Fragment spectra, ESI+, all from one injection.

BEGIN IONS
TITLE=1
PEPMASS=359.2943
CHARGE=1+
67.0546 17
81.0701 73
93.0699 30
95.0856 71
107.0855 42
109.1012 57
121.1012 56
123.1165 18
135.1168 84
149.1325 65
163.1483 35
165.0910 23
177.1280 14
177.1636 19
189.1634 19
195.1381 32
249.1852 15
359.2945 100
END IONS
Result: Lithocholic acid, C24H40O3, [M+H-H2O]+, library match (level 2). SMILES CC(CCC(=O)O)C1CCC2C3CCC4CC(O)CCC4(C)C3CCC12C. Class: Steroids and steroid derivatives. RT = 6.6 min.
Peak formulas, by exact mass: 359.2945 precursor | 249.1852 C16H25O2+ | 195.1381 C12H19O2+ | 189.1634 C14H21+ | 177.1636 C13H21+ | 177.1280 C12H17O+ | 163.1483 C12H19+ | 149.1325 C11H17+ | 135.1168 C10H15+ | 123.1165 C9H15+ | 121.1012 C9H13+ | 109.1012 C8H13+ | 107.0855 C8H11+ | 95.0856 C7H11+ | 93.0699 C7H9+ | 81.0701 C6H9+ | 67.0546 C5H7+

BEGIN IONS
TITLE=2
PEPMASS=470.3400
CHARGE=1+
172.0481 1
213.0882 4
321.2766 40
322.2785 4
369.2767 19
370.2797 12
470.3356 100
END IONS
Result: No annotation. RT = 7.6 min

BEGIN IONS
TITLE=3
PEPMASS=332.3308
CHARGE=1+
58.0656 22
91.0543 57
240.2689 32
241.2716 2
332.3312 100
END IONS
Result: The ion is C23H42N+. Likely class: Benzene and substituted derivatives. RT = 6.8 min.
Peak formulas, by exact mass: 332.3312 precursor | 240.2689 C16H34N+ loss of C7H8 | 91.0543 C7H7+ | 58.0656 C3H8N+

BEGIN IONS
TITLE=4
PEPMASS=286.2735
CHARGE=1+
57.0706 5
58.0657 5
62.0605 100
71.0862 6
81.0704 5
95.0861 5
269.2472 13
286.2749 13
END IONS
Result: Level 2: Pentadecanoyl Ethanolamide | C17H35NO2 | [M+H]+ | CCCCCCCCCCCCCCC(=O)NCCO Branching and double-bond position are not determined by this spectrum. Class: Organic nitrogen compounds > Organonitrogen compounds. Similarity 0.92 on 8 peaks. RT = 6.7 min.
Peak formulas, by exact mass: 286.2749 precursor | 269.2472 C17H33O2+ loss of NH3 | 95.0861 C7H11+ | 81.0704 C6H9+ | 71.0862 C5H11+ | 62.0605 C2H8NO+ | 57.0706 C4H9+

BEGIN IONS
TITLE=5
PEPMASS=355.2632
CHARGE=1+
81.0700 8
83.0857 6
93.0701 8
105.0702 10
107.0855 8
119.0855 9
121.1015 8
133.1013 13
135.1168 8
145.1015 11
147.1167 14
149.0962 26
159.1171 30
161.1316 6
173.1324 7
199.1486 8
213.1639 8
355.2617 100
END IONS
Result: The ion is C24H35O2+. Likely class: Steroids and steroid derivatives. RT = 6.7 min.
Peak formulas, by exact mass: 355.2617 precursor | 213.1639 C16H21+ | 199.1486 C15H19+ | 173.1324 C13H17+ | 161.1316 C12H17+ | 159.1171 C12H15+ | 149.0962 C10H13O+ | 147.1167 C11H15+ | 145.1015 C11H13+ | 135.1168 C10H15+ | 133.1013 C10H13+ | 121.1015 C9H13+ | 119.0855 C9H11+ | 107.0855 C8H11+ | 105.0702 C8H9+ | 93.0701 C7H9+ | 83.0857 C6H11+ | 81.0700 C6H9+

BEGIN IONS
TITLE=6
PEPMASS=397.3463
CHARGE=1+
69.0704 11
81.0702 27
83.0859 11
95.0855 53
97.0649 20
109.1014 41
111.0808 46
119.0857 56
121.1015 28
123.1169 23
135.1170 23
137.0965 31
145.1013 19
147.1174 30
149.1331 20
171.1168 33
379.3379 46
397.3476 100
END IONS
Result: The ion is C28H45O+. RT = 7.3 min.
Peak formulas, by exact mass: 397.3476 precursor | 379.3379 C28H43+ loss of H2O | 171.1168 C13H15+ | 149.1331 C11H17+ | 147.1174 C11H15+ | 145.1013 C11H13+ | 137.0965 C9H13O+ | 135.1170 C10H15+ | 123.1169 C9H15+ | 121.1015 C9H13+ | 119.0857 C9H11+ | 111.0808 C7H11O+ | 109.1014 C8H13+ | 97.0649 C6H9O+ | 95.0855 C7H11+ | 83.0859 C6H11+ | 81.0702 C6H9+ | 69.0704 C5H9+

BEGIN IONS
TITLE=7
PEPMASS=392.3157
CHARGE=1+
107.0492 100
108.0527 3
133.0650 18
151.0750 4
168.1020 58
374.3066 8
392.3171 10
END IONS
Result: Ion C24H42NO3+, likely [M+H]+ of C24H41NO3; structure open. Likely class: Benzene and substituted derivatives. RT = 7.0 min.
Structure candidates for C24H41NO3 [M+H]+, most likely first: CCCCCCCCCCCCCCC(=O)NC(CO)Cc1ccc(O)cc1 (in silico) 0.16 | other 0.84
Peak formulas, by exact mass: 392.3171 precursor | 374.3066 C24H40NO2+ loss of H2O | 168.1020 C9H14NO2+ | 133.0650 C9H9O+ | 107.0492 C7H7O+

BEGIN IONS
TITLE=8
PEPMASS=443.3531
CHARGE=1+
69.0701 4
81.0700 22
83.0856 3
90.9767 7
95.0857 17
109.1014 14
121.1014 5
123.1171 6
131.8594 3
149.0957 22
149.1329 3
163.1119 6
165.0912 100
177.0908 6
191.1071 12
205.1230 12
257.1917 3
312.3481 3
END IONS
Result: The ion is C29H47O3+. Likely class: Prenol lipids. RT = 7.1 min.
Structure candidates, most likely first: 13'-carboxy-alpha-tocopherol, Cc1c(C)c2c(c(C)c1O)CCC(C)(CCCC(C)CCCC(C)CCCC(C)C(=O)O)O2 as [M+H-H2O]+ 0.09 | CC(C=O)=CCCC(C)CCCC(C)CCCC1(C)CCc2c(C)c(O)c(C)c(C)c2O1 as [M+H]+ (in silico) 0.03 | other 0.88
Peak formulas, by exact mass: 205.1230 C13H17O2+ | 191.1071 C12H15O2+ | 177.0908 C11H13O2+ | 165.0912 C10H13O2+ | 163.1119 C11H15O+ | 149.0957 C10H13O+ | 123.1171 C9H15+ | 121.1014 C9H13+ | 109.1014 C8H13+ | 95.0857 C7H11+ | 81.0700 C6H9+ | 69.0701 C5H9+

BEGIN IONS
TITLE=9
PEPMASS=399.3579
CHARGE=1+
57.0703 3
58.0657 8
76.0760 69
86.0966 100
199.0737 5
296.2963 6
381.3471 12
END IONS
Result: Ion C23H47N2O3+, likely [M+H]+ of C23H46N2O3; structure open. Likely class: Carboxylic acids and derivatives. RT = 7.2 min.
Peak formulas, by exact mass: 381.3471 C23H45N2O2+ loss of H2O | 296.2963 C19H38NO+ | 86.0966 C5H12N+ | 76.0760 C3H10NO+ | 58.0657 C3H8N+

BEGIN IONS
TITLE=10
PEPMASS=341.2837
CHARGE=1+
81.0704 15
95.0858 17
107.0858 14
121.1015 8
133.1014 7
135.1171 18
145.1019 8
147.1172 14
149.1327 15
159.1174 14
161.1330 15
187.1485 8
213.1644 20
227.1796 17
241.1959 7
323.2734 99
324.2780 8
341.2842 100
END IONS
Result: The ion is C24H37O+. Likely class: Steroids and steroid derivatives. RT = 6.6 min.
Peak formulas, by exact mass: 341.2842 precursor | 323.2734 C24H35+ loss of H2O | 241.1959 C18H25+ | 227.1796 C17H23+ | 213.1644 C16H21+ | 187.1485 C14H19+ | 161.1330 C12H17+ | 159.1174 C12H15+ | 149.1327 C11H17+ | 147.1172 C11H15+ | 145.1019 C11H13+ | 135.1171 C10H15+ | 133.1014 C10H13+ | 121.1015 C9H13+ | 107.0858 C8H11+ | 95.0858 C7H11+ | 81.0704 C6H9+

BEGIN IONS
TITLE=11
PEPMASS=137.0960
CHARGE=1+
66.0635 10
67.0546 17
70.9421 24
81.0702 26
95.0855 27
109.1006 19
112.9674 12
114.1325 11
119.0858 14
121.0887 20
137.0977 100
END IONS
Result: The ion is C9H13O+. Possibly formed in the source. RT = 7.7 min.
Peak formulas, by exact mass: 137.0977 precursor | 119.0858 C9H11+ loss of H2O | 109.1006 C8H13+ loss of CO | 95.0855 C7H11+ loss of C2H2O | 81.0702 C6H9+ loss of C3H4O | 67.0546 C5H7+ loss of C4H6O

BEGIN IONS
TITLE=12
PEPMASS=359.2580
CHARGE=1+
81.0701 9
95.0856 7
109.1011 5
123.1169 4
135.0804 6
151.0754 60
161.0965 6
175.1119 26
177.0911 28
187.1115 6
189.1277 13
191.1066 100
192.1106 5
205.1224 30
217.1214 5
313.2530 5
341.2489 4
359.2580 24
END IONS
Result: The ion is C23H35O3+. RT = 6.8 min.
Peak formulas, by exact mass: 359.2580 precursor | 313.2530 C22H33O+ loss of CH2O2 | 205.1224 C13H17O2+ | 191.1066 C12H15O2+ | 189.1277 C13H17O+ | 187.1115 C13H15O+ | 177.0911 C11H13O2+ | 175.1119 C12H15O+ | 161.0965 C11H13O+ | 151.0754 C9H11O2+ | 135.0804 C9H11O+ | 109.1011 C8H13+ | 95.0856 C7H11+ | 81.0701 C6H9+

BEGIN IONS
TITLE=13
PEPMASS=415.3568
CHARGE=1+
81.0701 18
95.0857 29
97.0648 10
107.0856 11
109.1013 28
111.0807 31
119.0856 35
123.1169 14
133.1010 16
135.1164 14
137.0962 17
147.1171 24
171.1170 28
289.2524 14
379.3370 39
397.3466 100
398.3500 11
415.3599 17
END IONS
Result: Ion C28H47O2+, likely [M+H]+ of C28H46O2; structure open. Likely class: Steroids and steroid derivatives. RT = 7.4 min.
Peak formulas, by exact mass: 415.3599 precursor | 397.3466 C28H45O+ loss of H2O | 379.3370 C28H43+ loss of 2 H2O | 289.2524 C20H33O+ | 171.1170 C13H15+ | 147.1171 C11H15+ | 137.0962 C9H13O+ | 135.1164 C10H15+ | 133.1010 C10H13+ | 123.1169 C9H15+ | 119.0856 C9H11+ | 111.0807 C7H11O+ | 109.1013 C8H13+ | 107.0856 C8H11+ | 97.0648 C6H9O+ | 95.0857 C7H11+ | 81.0701 C6H9+

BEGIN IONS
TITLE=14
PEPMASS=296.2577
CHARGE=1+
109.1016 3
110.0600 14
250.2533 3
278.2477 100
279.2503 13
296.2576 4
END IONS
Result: Ion C18H34NO2+, likely [M+H]+ of C18H33NO2; structure open. RT = 6.7 min.
Peak formulas, by exact mass: 296.2576 precursor | 278.2477 C18H32NO+ loss of H2O | 110.0600 C6H8NO+

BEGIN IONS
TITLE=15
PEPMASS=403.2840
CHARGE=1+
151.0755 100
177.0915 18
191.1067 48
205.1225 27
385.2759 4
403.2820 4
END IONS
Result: The ion is C25H39O4+. RT = 7.1 min.
Peak formulas, by exact mass: 403.2820 precursor | 205.1225 C13H17O2+ | 191.1067 C12H15O2+ | 177.0915 C11H13O2+ | 151.0755 C9H11O2+

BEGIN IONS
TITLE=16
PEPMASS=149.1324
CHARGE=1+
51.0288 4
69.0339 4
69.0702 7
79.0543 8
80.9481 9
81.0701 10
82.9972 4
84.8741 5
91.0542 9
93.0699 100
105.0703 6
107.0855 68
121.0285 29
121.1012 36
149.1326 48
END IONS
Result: The ion is C11H17+. RT = 7.5 min.
Peak formulas, by exact mass: 149.1326 precursor | 121.1012 C9H13+ loss of C2H4 | 107.0855 C8H11+ loss of C3H6 | 105.0703 C8H9+ loss of C3H8 | 93.0699 C7H9+ loss of C4H8 | 91.0542 C7H7+ loss of C4H10 | 81.0701 C6H9+ loss of C5H8 | 79.0543 C6H7+ loss of C5H10 | 69.0702 C5H9+ loss of C6H8

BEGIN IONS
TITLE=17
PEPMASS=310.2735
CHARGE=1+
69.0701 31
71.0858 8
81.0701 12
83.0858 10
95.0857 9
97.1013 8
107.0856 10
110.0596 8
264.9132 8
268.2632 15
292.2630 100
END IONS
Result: The ion is C19H36NO2+. RT = 7.0 min.
Peak formulas, by exact mass: 292.2630 C19H34NO+ loss of H2O | 268.2632 C17H34NO+ loss of C2H2O | 110.0596 C6H8NO+ | 107.0856 C8H11+ | 97.1013 C7H13+ | 95.0857 C7H11+ | 83.0858 C6H11+ | 81.0701 C6H9+ | 71.0858 C5H11+ | 69.0701 C5H9+

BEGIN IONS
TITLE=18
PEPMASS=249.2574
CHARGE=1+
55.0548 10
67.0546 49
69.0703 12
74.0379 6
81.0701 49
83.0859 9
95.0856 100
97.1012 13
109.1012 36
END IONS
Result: The ion is C18H33+. RT = 7.2 min.
Peak formulas, by exact mass: 109.1012 C8H13+ | 97.1012 C7H13+ | 95.0856 C7H11+ | 83.0859 C6H11+ | 81.0701 C6H9+ | 69.0703 C5H9+ | 67.0546 C5H7+ | 55.0548 C4H7+

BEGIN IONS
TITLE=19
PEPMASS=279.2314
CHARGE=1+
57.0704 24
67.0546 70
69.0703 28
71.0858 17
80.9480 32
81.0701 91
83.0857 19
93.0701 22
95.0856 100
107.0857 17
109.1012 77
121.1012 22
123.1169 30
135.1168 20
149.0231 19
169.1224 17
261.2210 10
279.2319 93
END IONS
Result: The ion is C18H31O2+. RT = 6.8 min.
Peak formulas, by exact mass: 279.2319 precursor | 261.2210 C18H29O+ loss of H2O | 169.1224 C10H17O2+ | 135.1168 C10H15+ | 123.1169 C9H15+ | 121.1012 C9H13+ | 109.1012 C8H13+ | 107.0857 C8H11+ | 95.0856 C7H11+ | 93.0701 C7H9+ | 83.0857 C6H11+ | 81.0701 C6H9+ | 71.0858 C5H11+ | 69.0703 C5H9+ | 67.0546 C5H7+ | 57.0704 C4H9+

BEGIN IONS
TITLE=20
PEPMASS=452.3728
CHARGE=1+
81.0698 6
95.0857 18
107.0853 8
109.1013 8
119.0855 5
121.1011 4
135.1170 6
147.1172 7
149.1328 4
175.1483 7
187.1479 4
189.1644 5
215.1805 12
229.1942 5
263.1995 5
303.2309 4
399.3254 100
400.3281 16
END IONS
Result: Ion C27H50NO4+, likely [M+NH4]+ of C27H46O4; structure open. Likely class: Steroids and steroid derivatives. RT = 6.8 min.
Structure candidates for C27H46O4 [M+NH4]+, most likely first: 3beta,7beta-Dihydroxy-5beta-cholestan-26-oic acid, CC(CCCC(C)C1CCC2C3C(O)CC4CC(O)CCC4(C)C3CCC12C)C(=O)O 0.29 | 3beta,12alpha-Dihydroxy-5beta-cholestan-26-oic acid, CC(CCCC(C)C1CCC2C3CCC4CC(O)CCC4(C)C3CC(O)C12C)C(=O)O 0.10 | other 0.61
Peak formulas, by exact mass: 399.3254 C27H43O2+ loss of 2 H2O + NH3 | 215.1805 C16H23+ | 189.1644 C14H21+ | 187.1479 C14H19+ | 175.1483 C13H19+ | 149.1328 C11H17+ | 147.1172 C11H15+ | 135.1170 C10H15+ | 121.1011 C9H13+ | 119.0855 C9H11+ | 109.1013 C8H13+ | 107.0853 C8H11+ | 95.0857 C7H11+ | 81.0698 C6H9+

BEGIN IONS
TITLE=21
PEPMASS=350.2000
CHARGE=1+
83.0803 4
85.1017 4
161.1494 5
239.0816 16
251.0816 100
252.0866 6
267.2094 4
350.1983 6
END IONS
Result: Unassigned. RT = 7.8 min

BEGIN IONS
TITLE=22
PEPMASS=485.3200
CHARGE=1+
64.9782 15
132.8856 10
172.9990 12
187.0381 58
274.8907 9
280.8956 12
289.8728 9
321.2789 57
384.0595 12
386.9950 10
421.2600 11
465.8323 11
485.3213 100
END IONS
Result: No confident match or formula. RT = 7.6 min

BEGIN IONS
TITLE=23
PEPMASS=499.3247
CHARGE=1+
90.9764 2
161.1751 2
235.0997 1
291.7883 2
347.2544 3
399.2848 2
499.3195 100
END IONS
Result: Not annotated. RT = 7.0 min

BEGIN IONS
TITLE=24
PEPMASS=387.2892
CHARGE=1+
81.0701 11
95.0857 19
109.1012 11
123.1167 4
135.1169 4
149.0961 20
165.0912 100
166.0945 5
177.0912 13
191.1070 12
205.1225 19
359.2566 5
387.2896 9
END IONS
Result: The ion is C25H39O3+. Likely class: Benzopyrans. RT = 7.1 min.
Peak formulas, by exact mass: 387.2896 precursor | 205.1225 C13H17O2+ | 191.1070 C12H15O2+ | 177.0912 C11H13O2+ | 165.0912 C10H13O2+ | 149.0961 C10H13O+ | 135.1169 C10H15+ | 109.1012 C8H13+ | 95.0857 C7H11+ | 81.0701 C6H9+

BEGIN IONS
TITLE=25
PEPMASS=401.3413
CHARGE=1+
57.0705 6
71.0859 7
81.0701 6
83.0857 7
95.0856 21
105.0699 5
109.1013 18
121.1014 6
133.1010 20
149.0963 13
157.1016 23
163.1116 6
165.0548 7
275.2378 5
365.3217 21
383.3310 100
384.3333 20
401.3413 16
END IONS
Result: The ion is C27H45O2+. Likely class: Steroids and steroid derivatives. RT = 6.9 min.
Peak formulas, by exact mass: 401.3413 precursor | 383.3310 C27H43O+ loss of H2O | 365.3217 C27H41+ loss of 2 H2O | 275.2378 C19H31O+ | 163.1116 C11H15O+ | 157.1016 C12H13+ | 149.0963 C10H13O+ | 133.1010 C10H13+ | 121.1014 C9H13+ | 109.1013 C8H13+ | 105.0699 C8H9+ | 95.0856 C7H11+ | 83.0857 C6H11+ | 81.0701 C6H9+ | 71.0859 C5H11+ | 57.0705 C4H9+

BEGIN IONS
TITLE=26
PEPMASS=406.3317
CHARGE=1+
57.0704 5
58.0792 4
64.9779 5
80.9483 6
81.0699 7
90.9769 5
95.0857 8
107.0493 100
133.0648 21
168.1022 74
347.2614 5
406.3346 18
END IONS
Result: Ion C25H44NO3+, likely [M+H]+ of C25H43NO3; structure open. Likely class: Benzene and substituted derivatives. RT = 7.3 min.
Structure candidates for C25H43NO3 [M+H]+, most likely first: CCCCCCCCCCCCCCCC(=O)NC(CO)Cc1ccc(O)cc1 (in silico) 0.17 | other 0.83
Peak formulas, by exact mass: 406.3346 precursor | 168.1022 C9H14NO2+ | 133.0648 C9H9O+ | 107.0493 C7H7O+ | 95.0857 C7H11+ | 81.0699 C6H9+ | 57.0704 C4H9+

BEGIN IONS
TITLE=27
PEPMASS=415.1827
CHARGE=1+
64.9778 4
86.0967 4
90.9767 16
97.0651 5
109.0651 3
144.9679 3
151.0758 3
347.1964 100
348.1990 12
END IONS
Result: Unknown. RT = 7.5 min

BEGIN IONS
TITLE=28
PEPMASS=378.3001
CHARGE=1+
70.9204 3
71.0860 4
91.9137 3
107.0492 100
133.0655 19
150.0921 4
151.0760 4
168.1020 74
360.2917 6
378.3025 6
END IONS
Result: The ion is C23H40NO3+. Likely class: Benzene and substituted derivatives. RT = 6.6 min.
Peak formulas, by exact mass: 378.3025 precursor | 168.1020 C9H14NO2+ | 133.0655 C9H9O+ | 107.0492 C7H7O+

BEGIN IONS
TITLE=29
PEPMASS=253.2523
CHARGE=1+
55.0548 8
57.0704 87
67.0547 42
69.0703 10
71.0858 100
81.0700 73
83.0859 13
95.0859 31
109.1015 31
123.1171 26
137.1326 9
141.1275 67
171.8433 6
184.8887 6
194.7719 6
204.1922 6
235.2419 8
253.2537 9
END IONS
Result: The ion is C17H33O+. Likely class: Fatty Acyls. RT = 7.1 min.
Peak formulas, by exact mass: 253.2537 precursor | 235.2419 C17H31+ loss of H2O | 141.1275 C9H17O+ | 137.1326 C10H17+ | 123.1171 C9H15+ | 109.1015 C8H13+ | 95.0859 C7H11+ | 83.0859 C6H11+ | 81.0700 C6H9+ | 71.0858 C5H11+ | 69.0703 C5H9+ | 67.0547 C5H7+ | 57.0704 C4H9+ | 55.0548 C4H7+

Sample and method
Organism: Rattus norvegicus
Acquired on: Q Exactive
Preparation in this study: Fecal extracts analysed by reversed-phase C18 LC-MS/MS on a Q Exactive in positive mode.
Sample metadata: setting: chronic disruption of rhythms; treatment: prebiotic diet; material: feces
Data set: ONR Primary - Rat - fecal
Repository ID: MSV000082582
